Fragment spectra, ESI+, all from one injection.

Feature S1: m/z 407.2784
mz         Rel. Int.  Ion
81.0699    37.4       C6H9+
93.0700    25.4       C7H9+
95.0856    42.2       C7H11+
105.0700   30.8       C8H9+
107.0855   44.4       C8H11+
109.1009   28.1       C8H13+
111.0804   17.5       C7H11O+
119.0855   50.6       C9H11+
121.1011   39.7       C9H13+
123.0805   17.2       C8H11O+
131.0852   33.8       C10H11+
133.1013   26.6       C10H13+
135.1165   21.7       C10H15+
145.1010   44.4       C11H13+
147.1168   32.5       C11H15+
149.1326   14.5       C11H17+
157.1011   21.6       C12H13+
159.1166   44.0       C12H15+
161.1328   28.1       C12H17+
163.1480   18.0       C12H19+
171.1165   20.2       C13H15+
173.1325   48.1       C13H17+
175.1478   23.0       C13H19+
183.1168   13.8       C14H15+
185.1319   25.1       C14H17+
187.1481   100.0      C14H19+
189.1278   18.0       C13H17O+
189.1635   13.6       C14H21+
191.1430   21.0       C13H19O+
199.1476   22.9       C15H19+
201.1636   40.4       C15H21+
213.1644   15.7       C16H21+ (loss of C8H18O5)
353.2475   35.1       C24H33O2+ (loss of 3 H2O)
361.2885   17.9
371.2605   22.0
389.2809   20.9
Ion formula C24H39O5+; adduct and structure open. Retention time: 279 s.

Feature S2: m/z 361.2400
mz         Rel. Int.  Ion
55.0548    5.7        C4H7+
61.0112    10.4       C2H5S+
67.0548    10.3       C5H7+
69.0704    4.0        C5H9+
71.0862    2.9        C5H11+
74.0608    4.4
79.0544    3.4        C6H7+
81.0702    15.5       C6H9+
83.0858    18.2       C6H11+
84.0812    3.0
87.0266    4.6        C4H7S+
91.0542    2.9        C7H7+
93.0701    9.7        C7H9+
95.0491    3.2        C6H7O+
95.0858    4.9        C7H11+
97.1014    6.1        C7H13+
97.9101    3.0
105.0703   4.0        C8H9+
107.0858   5.7        C8H11+
109.1017   12.7       C8H13+
119.0859   6.2        C9H11+
121.0662   2.8
121.1019   5.9        C9H13+
131.0887   20.2       C7H15S+
133.1014   6.0        C10H13+
135.1173   4.4        C10H15+
137.0964   14.0       C9H13O+
145.1029   3.9
171.1181   3.4
173.1179   2.8        C9H17O3+ (loss of C10H20OS)
199.1129   4.0
203.1098   4.4        C10H19O2S+ (loss of C9H18O2)
277.2169   3.3        C18H29O2+ (loss of CH8O2S)
344.2216   4.4
351.1498   2.8
361.2410   100.0      precursor
Level 4: C19H36O4S | [M+H]+. Retention time: 236 s.

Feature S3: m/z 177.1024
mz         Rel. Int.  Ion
120.0808   100.0      C8H10N+ (loss of C2H3NO)
128.9506   8.0
149.0121   4.3
Ion formula C10H13N2O+; adduct and structure open. May be an in-source fragment. Retention time: 51 s.

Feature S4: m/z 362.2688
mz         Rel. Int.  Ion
55.0548    1.6        C4H7+
66.0715    1.4
67.0544    2.3        C5H7+
69.0698    2.2        C5H9+
72.0809    6.9        C4H10N+
79.0543    1.6        C6H7+
81.0699    7.5        C6H9+
83.0854    1.8        C6H11+
93.0693    1.8        C7H9+
95.0854    3.1        C7H11+
105.0700   2.4        C8H9+
107.0850   2.8        C8H11+
109.1003   1.8        C8H13+
113.0511   1.8
121.1008   1.7        C9H13+
125.0955   1.7        C8H13O+
135.1161   1.8        C10H15+
147.1169   2.6        C11H15+
159.1161   2.2        C12H15+
173.1331   2.3        C13H17+ (loss of C9H19NO3)
301.8544   1.8
344.2589   3.1        C22H34NO2+ (loss of H2O)
362.2682   100.0      precursor
Ion formula C22H36NO3+; adduct and structure open. Retention time: 279 s.

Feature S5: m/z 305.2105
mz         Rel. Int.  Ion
55.0549    14.9       C4H7+
67.0546    22.5       C5H7+
69.0702    20.3       C5H9+
79.0546    18.3       C6H7+
81.0701    43.6       C6H9+
83.0858    17.7       C6H11+
93.0699    24.4       C7H9+
95.0495    8.0        C6H7O+
95.0856    32.3       C7H11+
105.0699   10.0       C8H9+
107.0855   28.7       C8H11+ (loss of C11H18O3)
109.0649   7.2        C7H9O+ (loss of C12H20O2)
109.1011   31.8       C8H13+ (loss of C11H16O3)
119.0856   23.8       C9H11+ (loss of C10H18O3)
121.1012   22.0       C9H13+ (loss of C10H16O3)
123.0806   8.1        C8H11O+ (loss of C11H18O2)
123.1167   8.1        C9H15+ (loss of C10H14O3)
131.0853   7.1        C10H11+ (loss of C9H18O3)
133.1014   8.9        C10H13+ (loss of C9H16O3)
135.0809   8.7        C9H11O+ (loss of C10H18O2)
135.1174   7.9        C10H15+ (loss of C9H14O3)
137.0962   6.8        C9H13O+ (loss of C10H16O2)
143.0859   7.4        C11H11+ (loss of C8H18O3)
145.1011   10.3       C11H13+ (loss of C8H16O3)
147.1169   22.7       C11H15+ (loss of C8H14O3)
149.0603   16.3
149.0964   16.5       C10H13O+ (loss of C9H16O2)
149.1323   7.6
159.1165   7.7        C12H15+ (loss of C7H14O3)
179.1064   7.8
180.1022   20.9
193.1226   8.0
273.1843   9.3
287.1642   26.9
287.2010   28.6       C19H27O2+ (loss of H2O)
305.2112   100.0      precursor
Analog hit: FA 18:3;O2 | [M+H-H2O]+ | delta +12.0000 | +C. Ion formula C19H29O3+. The scaffold is a hypothesis. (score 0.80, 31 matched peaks). Retention time: 268 s.

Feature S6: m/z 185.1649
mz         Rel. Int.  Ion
72.0811    63.4       C4H10N+ (loss of C6H11NO)
84.9597    15.6
86.0965    100.0      C5H12N+ (loss of C5H9NO)
Ion formula C10H21N2O+; adduct and structure open. Likely class: Carboxylic acids and derivatives. Retention time: 48 s.

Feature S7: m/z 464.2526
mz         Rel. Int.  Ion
70.0654    17.3       C4H8N+
83.8716    4.3
84.0809    15.5       C5H10N+
86.0965    67.2       C5H12N+
88.0393    3.9        C3H6NO2+
110.0714   6.0        C5H8N3+
116.0708   6.5        C5H10NO2+
116.1129   4.4
120.0806   52.5       C8H10N+
124.0402   4.5        C6H6NO2+
130.0655   7.2        C9H8N+
145.0608   6.1        C5H9N2O3+
172.0761   5.2        C11H10NO+
175.0865   10.0       C10H11N2O+
182.0207   4.5
203.1391   6.7        C9H19N2O3+
217.0970   7.6        C12H13N2O2+
234.1237   44.5       C12H16N3O2+
262.1187   9.5        C13H16N3O3+
316.1634   5.9
332.1716   5.1        C16H22N5O3+ (loss of C6H12O3)
335.4158   5.1
375.2029   19.5       C19H27N4O4+ (loss of C3H7NO2)
464.2523   100.0      precursor
Ion C22H34N5O6+, likely [M+H]+ of C22H33N5O6; structure open. Likely class: Polypeptides. Retention time: 169 s.
Chance of each structure for C22H33N5O6 [M+H]+: CC(C)CC(NC(=O)C(Cc1ccccc1)NC(=O)C(N)CC(N)=O)C(=O)NC(C)C(=O)O (in silico) (0.12) | CCC(C)C(NC(=O)C(Cc1ccccc1)NC(=O)C(N)CC(N)=O)C(=O)NC(C)C(=O)O (in silico) (0.06) | other (0.82)

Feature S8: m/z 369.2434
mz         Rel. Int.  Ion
81.0700    16.0
93.0699    9.1
95.0854    13.4
97.0649    5.6
101.0596   6.0
105.0698   10.0       C8H9+
107.0856   11.0       C8H11+
109.1007   7.7        C8H13+
119.0855   10.8       C9H11+
121.1012   11.2
131.0853   12.3       C10H11+
133.1008   12.5       C10H13+
135.1164   10.4       C10H15+
143.0853   6.9        C11H11+
145.1010   15.0       C11H13+
147.1167   16.4       C11H15+
157.1012   13.0       C12H13+
159.1168   22.5       C12H15+
161.1325   5.6        C12H17+
163.1117   8.7        C11H15O+
171.1170   9.3        C13H15+ (loss of C11H18O3)
175.1112   9.1        C12H15O+ (loss of C12H18O2)
177.1268   10.4
183.1171   6.8        C14H15+ (loss of C10H18O3)
185.1319   10.2       C14H17+ (loss of C10H16O3)
197.1323   14.0       C15H17+ (loss of C9H16O3)
199.1479   6.5        C15H19+ (loss of C9H14O3)
211.1487   13.9       C16H19+ (loss of C8H14O3)
213.1635   7.7        C16H21+ (loss of C8H12O3)
225.1644   9.0        C17H21+ (loss of C7H12O3)
229.1590   8.3
252.1874   5.8
317.2264   10.4
335.2362   39.9
353.2476   100.0
354.2515   11.3
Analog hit: a known compound | CC(C=CC(=O)O)C1CCC2C3C(=O)CC4CC(O)CCC4(C)C3CCC12C | [M+H-H2O]+ | delta -2.0157 | -H2. That gives C24H33O3+. Treat the relationship as a lead only. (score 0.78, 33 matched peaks). Retention time: 290 s.

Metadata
Sample origin: Mus musculus
MS platform: Q Exactive
Strain: C57BL/6N
Sleep: ad libitum
Time: necropsy
Method: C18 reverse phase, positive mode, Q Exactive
Latitude and longitude as deposited: 42.06 N, 87.67 W
Material: stool
Treatment: MV
Extract: methanol-water (1:1)
Dataset: ONR Primary - Stool
Repository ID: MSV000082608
